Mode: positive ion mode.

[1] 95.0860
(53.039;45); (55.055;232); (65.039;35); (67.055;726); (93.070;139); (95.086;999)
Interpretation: Ion formula C7H11+; adduct and structure open. Confidence 1.00. Elutes at 7.6 min.
Peak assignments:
53.039 C4H5+ loss of C3H6
55.055 C4H7+ loss of C3H4
65.039 C5H5+ loss of C2H6
67.055 C5H7+ loss of C2H4
95.086 precursor
Structure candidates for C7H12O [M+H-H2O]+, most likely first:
2E,4Z-Heptadien-1-ol, CCC=CC=CCO (13%)
other (87%)

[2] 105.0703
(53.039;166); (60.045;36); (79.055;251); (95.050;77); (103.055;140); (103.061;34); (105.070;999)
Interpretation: Ion formula C8H9+; adduct and structure open. Confidence 1.00. Elutes at 7.4 min.
Peak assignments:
53.039 C4H5+ loss of C4H4
79.055 C6H7+ loss of C2H2
105.070 precursor

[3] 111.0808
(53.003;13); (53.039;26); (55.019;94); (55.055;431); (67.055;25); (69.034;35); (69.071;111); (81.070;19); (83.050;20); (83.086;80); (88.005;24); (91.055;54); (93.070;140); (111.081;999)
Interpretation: Ion formula C7H11O+; adduct and structure open. Confidence 1.00. Elutes at 7.9 min.
Peak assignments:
53.039 C4H5+ loss of C3H6O
55.019 C3H3O+ loss of C4H8
55.055 C4H7+ loss of C3H4O
67.055 C5H7+ loss of C2H4O
69.034 C4H5O+ loss of C3H6
69.071 C5H9+ loss of C2H2O
81.070 C6H9+ loss of CH2O
83.050 C5H7O+ loss of C2H4
83.086 C6H11+ loss of CO
93.070 C7H9+ loss of H2O
111.081 precursor
Structure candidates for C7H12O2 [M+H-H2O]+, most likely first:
2-heptenoic acid, CCCCC=CC(=O)O (13%)
5-propyloxolan-2-one, CCCC1CCC(=O)O1 (6%)
other (81%)

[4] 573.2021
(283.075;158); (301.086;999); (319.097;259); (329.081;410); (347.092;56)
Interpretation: Unknown. Elutes at 7.4 min.

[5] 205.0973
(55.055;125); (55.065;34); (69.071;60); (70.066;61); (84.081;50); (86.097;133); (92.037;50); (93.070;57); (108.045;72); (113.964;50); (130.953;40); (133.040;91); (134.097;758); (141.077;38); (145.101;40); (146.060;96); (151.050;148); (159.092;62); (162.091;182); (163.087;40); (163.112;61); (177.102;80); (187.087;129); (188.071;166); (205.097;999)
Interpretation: Ion formula C11H13N2O2+; adduct and structure open. Confidence 0.99. Elutes at 7.6 min.
Peak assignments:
55.055 C4H7+ loss of C7H6N2O2
69.071 C5H9+ loss of C6H4N2O2
70.066 C4H8N+ loss of C7H5NO2
84.081 C5H10N+ loss of C6H3NO2
93.070 C7H9+ loss of C4H4N2O2
108.045 C6H6NO+ loss of C5H7NO
133.040 C7H5N2O+ loss of C4H8O
134.097 C9H12N+ loss of C2HNO2
146.060 C9H8NO+ loss of C2H5NO
151.050 C7H7N2O2+ loss of C4H6
159.092 C10H11N2+ loss of CH2O2
162.091 C10H12NO+ loss of HNCO
163.087 C9H11N2O+ loss of C2H2O
177.102 C10H13N2O+ loss of CO
187.087 C11H11N2O+ loss of H2O
188.071 C11H10NO2+ loss of NH3
205.097 precursor

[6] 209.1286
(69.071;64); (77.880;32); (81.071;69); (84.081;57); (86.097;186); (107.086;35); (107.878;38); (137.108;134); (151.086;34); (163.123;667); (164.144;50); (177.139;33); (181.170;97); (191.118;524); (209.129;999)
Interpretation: Ion formula C11H17N2O2+; adduct and structure open. Confidence 0.99. Elutes at 7.6 min.
Peak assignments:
69.071 C5H9+ loss of C6H8N2O2
81.071 C6H9+ loss of C5H8N2O2
84.081 C5H10N+ loss of C6H7NO2
86.097 C5H12N+ loss of C6H5NO2
107.086 C8H11+ loss of C3H6N2O2
137.108 C8H13N2+ loss of C3H4O2
151.086 C8H11N2O+ loss of C3H6O
163.123 C10H15N2+ loss of CH2O2
191.118 C11H15N2O+ loss of H2O
209.129 precursor

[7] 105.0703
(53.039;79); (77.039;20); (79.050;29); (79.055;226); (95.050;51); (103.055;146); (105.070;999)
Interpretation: Ion formula C8H9+; adduct and structure open. Possibly formed in the source. Confidence 0.98. Elutes at 7.6 min.
Peak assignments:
53.039 C4H5+ loss of C4H4
77.039 C6H5+ loss of C2H4
79.055 C6H7+ loss of C2H2
105.070 precursor

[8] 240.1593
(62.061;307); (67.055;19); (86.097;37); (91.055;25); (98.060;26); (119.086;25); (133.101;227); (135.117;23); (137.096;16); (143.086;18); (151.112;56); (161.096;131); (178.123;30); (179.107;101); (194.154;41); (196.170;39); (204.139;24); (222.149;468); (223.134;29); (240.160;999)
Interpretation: Ion formula C13H22NO3+; adduct and structure open. Confidence 0.99. Elutes at 7.8 min.
Peak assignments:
62.061 C2H8NO+ loss of C11H14O2
86.097 C5H12N+ loss of C8H10O3
91.055 C7H7+ loss of C6H15NO3
98.060 C5H8NO+ loss of C8H14O2
119.086 C9H11+ loss of C4H11NO3
133.101 C10H13+ loss of C3H9NO3
135.117 C10H15+ loss of C3H7NO3
151.112 C10H15O+ loss of C3H7NO2
161.096 C11H13O+ loss of C2H9NO2
178.123 C11H16NO+ loss of C2H6O2
179.107 C11H15O2+ loss of C2H7NO
194.154 C12H20NO+ loss of CH2O2
196.170 C12H22NO+ loss of CO2
204.139 C13H18NO+ loss of 2 H2O
222.149 C13H20NO2+ loss of H2O
223.134 C13H19O3+ loss of NH3
240.160 precursor

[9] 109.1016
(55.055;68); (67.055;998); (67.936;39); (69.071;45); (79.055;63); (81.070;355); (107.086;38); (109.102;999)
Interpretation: Ion formula C8H13+; adduct and structure open. Confidence 1.00. Elutes at 7.3 min.
Peak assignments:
55.055 C4H7+ loss of C4H6
67.055 C5H7+ loss of C3H6
69.071 C5H9+ loss of C3H4
79.055 C6H7+ loss of C2H6
81.070 C6H9+ loss of C2H4
109.102 precursor

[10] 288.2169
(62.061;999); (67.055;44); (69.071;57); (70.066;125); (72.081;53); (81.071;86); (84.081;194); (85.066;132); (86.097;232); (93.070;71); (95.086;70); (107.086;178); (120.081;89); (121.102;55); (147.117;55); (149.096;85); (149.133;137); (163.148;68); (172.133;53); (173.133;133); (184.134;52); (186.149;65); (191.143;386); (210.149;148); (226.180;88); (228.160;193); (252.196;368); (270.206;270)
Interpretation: Ion formula C15H30NO4+; adduct and structure open. Confidence 1.00. Elutes at 7.4 min.
Peak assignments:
62.061 C2H8NO+
67.055 C5H7+
69.071 C5H9+
70.066 C4H8N+
72.081 C4H10N+
81.071 C6H9+
84.081 C5H10N+
85.066 C5H9O+
86.097 C5H12N+
93.070 C7H9+ loss of C8H21NO4
95.086 C7H11+ loss of C8H19NO4
107.086 C8H11+ loss of C7H19NO4
120.081 C8H10N+ loss of C7H20O4
121.102 C9H13+ loss of C6H17NO4
147.117 C11H15+ loss of C4H15NO4
149.096 C10H13O+ loss of C5H17NO3
149.133 C11H17+ loss of C4H13NO4
163.148 C12H19+ loss of C3H11NO4
172.133 C9H18NO2+ loss of C6H12O2
173.133 C13H17+ loss of C2H13NO4
184.134 C10H18NO2+ loss of C5H12O2
186.149 C10H20NO2+ loss of C5H10O2
191.143 C13H19O+ loss of C2H11NO3
210.149 C12H20NO2+ loss of C3H10O2
226.180 C13H24NO2+ loss of C2H6O2
228.160 C12H22NO3+ loss of C3H8O

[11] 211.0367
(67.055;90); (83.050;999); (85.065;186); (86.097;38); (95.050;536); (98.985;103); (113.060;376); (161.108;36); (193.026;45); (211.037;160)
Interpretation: Ion formula C6H12O6P+; adduct and structure open. Confidence 0.98. Elutes at 7.5 min.
Peak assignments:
67.055 C5H7+ loss of CH5O6P
83.050 C5H7O+ loss of CH5O5P
85.065 C5H9O+ loss of CH3O5P
95.050 C6H7O+ loss of H5O5P
98.985 H4O4P+ loss of C6H8O2
113.060 C6H9O2+ loss of H3PO4
193.026 C6H10O5P+ loss of H2O
211.037 precursor
Structure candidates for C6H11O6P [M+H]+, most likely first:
CC1OC2COP(=O)(O)OC2C1O (8%)
CC1(O)COC2COP(=O)(O)OC21 (8%)
other (84%)

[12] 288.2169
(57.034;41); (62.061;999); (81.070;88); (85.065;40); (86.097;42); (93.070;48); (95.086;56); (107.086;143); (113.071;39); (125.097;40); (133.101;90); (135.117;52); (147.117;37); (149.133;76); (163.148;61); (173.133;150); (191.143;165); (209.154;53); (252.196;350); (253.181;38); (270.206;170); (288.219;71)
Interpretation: Ion formula C15H30NO4+; adduct and structure open. Confidence 1.00. Elutes at 7.7 min.
Peak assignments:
57.034 C3H5O+
62.061 C2H8NO+
81.070 C6H9+
85.065 C5H9O+
86.097 C5H12N+
93.070 C7H9+ loss of C8H21NO4
95.086 C7H11+ loss of C8H19NO4
107.086 C8H11+ loss of C7H19NO4
133.101 C10H13+ loss of C5H17NO4
135.117 C10H15+ loss of C5H15NO4
149.133 C11H17+ loss of C4H13NO4
163.148 C12H19+ loss of C3H11NO4
173.133 C13H17+ loss of C2H13NO4
191.143 C13H19O+ loss of C2H11NO3
209.154 C13H21O2+ loss of C2H9NO2
252.196 C15H26NO2+ loss of 2 H2O
288.219 precursor

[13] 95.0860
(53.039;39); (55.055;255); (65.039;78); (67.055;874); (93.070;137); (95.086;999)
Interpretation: Ion formula C7H11+; adduct and structure open. Confidence 1.00. Elutes at 7.3 min.
Peak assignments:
53.039 C4H5+ loss of C3H6
55.055 C4H7+ loss of C3H4
65.039 C5H5+ loss of C2H6
67.055 C5H7+ loss of C2H4
95.086 precursor
Structure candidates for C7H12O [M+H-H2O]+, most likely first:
2E,4Z-Heptadien-1-ol, CCC=CC=CCO (13%)
other (87%)

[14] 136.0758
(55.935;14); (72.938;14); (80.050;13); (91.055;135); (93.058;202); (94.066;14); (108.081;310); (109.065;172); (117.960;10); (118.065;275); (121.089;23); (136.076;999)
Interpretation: Ion formula C8H10NO+; adduct and structure open. Class: Benzene and substituted derivatives. Confidence 1.00. Elutes at 7.3 min.
Peak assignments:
80.050 C5H6N+ loss of C3H4O
91.055 C7H7+ loss of CH3NO
93.058 C6H7N+•
94.066 C6H8N+ loss of C2H2O
108.081 C7H10N+ loss of CO
109.065 C7H9O+ loss of HCN
118.065 C8H8N+ loss of H2O
136.076 precursor

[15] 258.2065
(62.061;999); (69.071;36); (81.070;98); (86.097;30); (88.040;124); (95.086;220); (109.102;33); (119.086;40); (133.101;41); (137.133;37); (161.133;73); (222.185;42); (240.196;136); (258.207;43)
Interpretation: Ion formula C14H28NO3+; adduct and structure open. Class: Organonitrogen compounds. Confidence 1.00. Elutes at 7.8 min.
Peak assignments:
62.061 C2H8NO+ loss of C12H20O2
81.070 C6H9+ loss of C8H19NO3
88.040 C3H6NO2+ loss of C11H22O
95.086 C7H11+ loss of C7H17NO3
133.101 C10H13+ loss of C4H15NO3
161.133 C12H17+ loss of C2H11NO3
222.185 C14H24NO+ loss of 2 H2O
240.196 C14H26NO2+ loss of H2O
258.207 precursor

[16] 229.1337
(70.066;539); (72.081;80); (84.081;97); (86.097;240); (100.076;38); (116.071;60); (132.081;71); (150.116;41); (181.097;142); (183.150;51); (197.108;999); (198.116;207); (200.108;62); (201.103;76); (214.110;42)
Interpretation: Not annotated. Elutes at 7.3 min.

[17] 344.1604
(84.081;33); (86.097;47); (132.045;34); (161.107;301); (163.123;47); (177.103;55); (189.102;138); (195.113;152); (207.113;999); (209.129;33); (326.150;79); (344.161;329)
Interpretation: Best ion formula, uncertain: C18H22N3O4+. Confidence 0.68. Elutes at 7.8 min.
Peak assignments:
86.097 C5H12N+
161.107 C10H13N2+ loss of C8H9NO4
163.123 C10H15N2+ loss of C8H7NO4
177.103 C10H13N2O+ loss of C8H9NO3
189.102 C11H13N2O+ loss of C7H9NO3
195.113 C10H15N2O2+ loss of C8H7NO2
207.113 C11H15N2O2+ loss of C7H7NO2
326.150 C18H20N3O3+ loss of H2O
344.161 precursor

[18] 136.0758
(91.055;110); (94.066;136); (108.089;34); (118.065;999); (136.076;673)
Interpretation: Ion formula C8H10NO+; adduct and structure open. Confidence 1.00. Elutes at 7.8 min.
Peak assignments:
91.055 C7H7+ loss of CH3NO
94.066 C6H8N+ loss of C2H2O
118.065 C8H8N+ loss of H2O
136.076 precursor

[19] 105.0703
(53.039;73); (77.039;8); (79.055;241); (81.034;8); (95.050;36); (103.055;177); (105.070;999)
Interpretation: Ion formula C8H9+; adduct and structure open. Confidence 1.00. Elutes at 7.9 min.
Peak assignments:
53.039 C4H5+ loss of C4H4
79.055 C6H7+ loss of C2H2
105.070 precursor

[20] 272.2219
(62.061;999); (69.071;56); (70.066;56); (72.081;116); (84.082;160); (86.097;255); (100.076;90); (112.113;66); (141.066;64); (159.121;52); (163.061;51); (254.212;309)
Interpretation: Ion C15H30NO3+, likely [M+H]+ of C15H29NO3; structure open. Confidence 0.90. Elutes at 7.7 min.
Peak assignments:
62.061 C2H8NO+
69.071 C5H9+
70.066 C4H8N+
72.081 C4H10N+
84.082 C5H10N+ loss of C10H20O3
86.097 C5H12N+ loss of C10H18O3
100.076 C5H10NO+ loss of C10H20O2
112.113 C7H14N+ loss of C8H16O3
254.212 C15H28NO2+ loss of H2O
Structure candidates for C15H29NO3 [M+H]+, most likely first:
CC(=O)CCCCCCCCCCC(=O)NCCO (in silico) (18%)
N-Dodecanoyl-N-methylglycine, CCCCCCCCCCCC(=O)N(C)CC(=O)O (11%)
other (71%)

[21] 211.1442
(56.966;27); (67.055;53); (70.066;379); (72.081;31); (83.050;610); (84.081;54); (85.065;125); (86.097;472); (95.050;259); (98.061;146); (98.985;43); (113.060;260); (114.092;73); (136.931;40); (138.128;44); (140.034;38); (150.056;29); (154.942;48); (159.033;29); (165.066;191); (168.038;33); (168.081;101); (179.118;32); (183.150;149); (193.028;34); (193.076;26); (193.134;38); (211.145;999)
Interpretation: Ion formula C11H19N2O2+; adduct and structure open. Confidence 1.00. Elutes at 7.3 min.
Peak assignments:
67.055 C5H7+ loss of C6H12N2O2
70.066 C4H8N+ loss of C7H11NO2
72.081 C4H10N+ loss of C7H9NO2
83.050 C5H7O+ loss of C6H12N2O
84.081 C5H10N+ loss of C6H9NO2
85.065 C5H9O+ loss of C6H10N2O
86.097 C5H12N+ loss of C6H7NO2
95.050 C6H7O+ loss of C5H12N2O
98.061 C5H8NO+ loss of C6H11NO
113.060 C6H9O2+ loss of C5H10N2
114.092 C6H12NO+ loss of C5H7NO
138.128 C9H16N+ loss of C2H3NO2
179.118 C10H15N2O+ loss of CH4O
183.150 C10H19N2O+ loss of CO
193.134 C11H17N2O+ loss of H2O
211.145 precursor

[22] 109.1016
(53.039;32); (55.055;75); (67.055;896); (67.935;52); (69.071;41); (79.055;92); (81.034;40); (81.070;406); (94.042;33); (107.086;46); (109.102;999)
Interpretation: Ion formula C8H13+; adduct and structure open. Confidence 1.00. Elutes at 7.6 min.
Peak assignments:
55.055 C4H7+ loss of C4H6
67.055 C5H7+ loss of C3H6
69.071 C5H9+ loss of C3H4
79.055 C6H7+ loss of C2H6
81.070 C6H9+ loss of C2H4
109.102 precursor

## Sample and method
Organism or sample type: Caenorhabditis elegans
MS platform: Q Exactive HF
Preparation in this study: Methanol extraction of lyophilized worm pellets or spent medium; Vanquish UHPLC, Hypersil GOLD C18, water-acetonitrile with 0.1% formic acid; Q Exactive HF, positive mode, MS2 acquisition.
Material: spent medium (exo-metabolome)
Method: MS2 acquisition: top5
Genotype: glo-1 null mutant
Project: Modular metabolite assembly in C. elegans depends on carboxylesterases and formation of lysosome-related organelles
Tags: metabolomics, C. elegans, carboxylesterase, biosynthesis, Lysosome related organelles, Gut granules
